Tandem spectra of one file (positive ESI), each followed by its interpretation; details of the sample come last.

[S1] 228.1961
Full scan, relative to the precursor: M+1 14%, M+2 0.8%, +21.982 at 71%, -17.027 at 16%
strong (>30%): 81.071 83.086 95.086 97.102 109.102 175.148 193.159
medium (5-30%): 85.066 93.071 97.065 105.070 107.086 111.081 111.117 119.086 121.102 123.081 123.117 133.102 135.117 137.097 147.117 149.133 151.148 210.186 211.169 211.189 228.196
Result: Composition C13H26NO2+; not identified further. Retention 3.1 min. Collision energy 25.
Peak formulas, by exact mass: 228.196: precursor; 211.169: C13H23O2+ loss of NH3; 210.186: C13H24NO+ loss of H2O; 193.159: C13H21O+ loss of H2O + NH3; 175.148: C13H19+ loss of 2 H2O + NH3; 151.148: C11H19+ loss of C2H7NO2; 149.133: C11H17+ loss of C2H9NO2; 147.117: C11H15+ loss of C2H11NO2; 135.117: C10H15+ loss of C3H11NO2; 133.102: C10H13+ loss of C3H13NO2; 123.117: C9H15+; 123.081: C8H11O+; 121.102: C9H13+; 119.086: C9H11+; 111.117: C8H15+; 111.081: C7H11O+; 109.102: C8H13+; 107.086: C8H11+; 105.070: C8H9+; 97.102: C7H13+; 97.065: C6H9O+; 95.086: C7H11+; 93.071: C7H9+; 85.066: C5H9O+; 83.086: C6H11+; 81.071: C6H9+

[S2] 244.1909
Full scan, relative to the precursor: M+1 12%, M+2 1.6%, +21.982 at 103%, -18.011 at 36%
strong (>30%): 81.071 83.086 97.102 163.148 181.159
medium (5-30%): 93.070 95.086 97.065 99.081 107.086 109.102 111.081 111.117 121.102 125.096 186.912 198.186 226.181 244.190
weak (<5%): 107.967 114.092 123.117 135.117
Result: Composition C13H26NO3+; not identified further. Retention 3.1 min. Collision energy 25.
Peak formulas, by exact mass: 244.190: precursor; 226.181: C13H24NO2+ loss of H2O; 198.186: C12H24NO+ loss of CH2O2; 181.159: C12H21O+ loss of CH5NO2; 163.148: C12H19+ loss of CH7NO3; 135.117: C10H15+; 125.096: C8H13O+; 123.117: C9H15+; 121.102: C9H13+; 114.092: C6H12NO+; 111.117: C8H15+; 111.081: C7H11O+; 109.102: C8H13+; 107.086: C8H11+; 99.081: C6H11O+; 97.102: C7H13+; 97.065: C6H9O+; 95.086: C7H11+; 93.070: C7H9+; 83.086: C6H11+; 81.071: C6H9+

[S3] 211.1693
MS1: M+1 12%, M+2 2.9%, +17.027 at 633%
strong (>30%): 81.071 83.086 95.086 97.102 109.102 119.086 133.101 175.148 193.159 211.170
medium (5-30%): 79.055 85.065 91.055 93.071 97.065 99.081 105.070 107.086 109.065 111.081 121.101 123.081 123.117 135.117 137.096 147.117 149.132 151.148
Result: Composition C13H23O2+; not identified further. Retention 3.1 min. Collision energy 25.
Peak formulas, by exact mass: 211.170: precursor; 193.159: C13H21O+ loss of H2O; 175.148: C13H19+ loss of 2 H2O; 151.148: C11H19+ loss of C2H4O2; 149.132: C11H17+ loss of C2H6O2; 147.117: C11H15+ loss of C2H8O2; 137.096: C9H13O+ loss of C4H10O; 135.117: C10H15+ loss of C3H8O2; 133.101: C10H13+ loss of C3H10O2; 123.117: C9H15+ loss of C4H8O2; 123.081: C8H11O+ loss of C5H12O; 121.101: C9H13+ loss of C4H10O2; 111.081: C7H11O+; 109.102: C8H13+; 109.065: C7H9O+; 107.086: C8H11+; 105.070: C8H9+; 99.081: C6H11O+; 97.102: C7H13+; 97.065: C6H9O+; 95.086: C7H11+; 93.071: C7H9+; 91.055: C7H7+; 85.065: C5H9O+; 83.086: C6H11+; 81.071: C6H9+; 79.055: C6H7+

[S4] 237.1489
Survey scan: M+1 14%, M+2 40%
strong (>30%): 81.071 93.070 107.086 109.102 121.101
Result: Composition C14H21O3+; not identified further. Retention 3.2 min. Collision energy 25.
Chance of each structure for C14H20O3 [M+H]+: C=C(C)C(=O)OC1(C)C(=O)CC2CC1C2(C)C 0.07; C=C(C(=O)OC=O)C1CC2CCC1(C)C2(C)C 0.04; not listed 0.89
Peak formulas, by exact mass: 121.101: C9H13+; 109.102: C8H13+; 107.086: C8H11+; 93.070: C7H9+; 81.071: C6H9+

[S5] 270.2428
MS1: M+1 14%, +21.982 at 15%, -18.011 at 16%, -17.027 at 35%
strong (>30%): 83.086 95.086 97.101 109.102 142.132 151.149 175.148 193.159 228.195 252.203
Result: Composition C16H32NO2+; not identified further. Retention 3.2 min. Collision energy 25.
Peak formulas, by exact mass: 193.159: C13H21O+ loss of C3H11NO; 175.148: C13H19+ loss of C3H13NO2; 151.149: C11H19+; 109.102: C8H13+; 97.101: C7H13+; 95.086: C7H11+; 83.086: C6H11+

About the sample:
Organism or sample type: Homo sapiens
Instrument: Thermo Q Exactive Orbitrap
Sample metadata: blank injection
Sample metadata: genotype: control shRNA (shNC); method: positive ion mode; material: renal cancer cells; strain: RCC4; extract: methanol-chloroform lipid extraction; medium: DMEM with 10% fetal bovine serum
Study: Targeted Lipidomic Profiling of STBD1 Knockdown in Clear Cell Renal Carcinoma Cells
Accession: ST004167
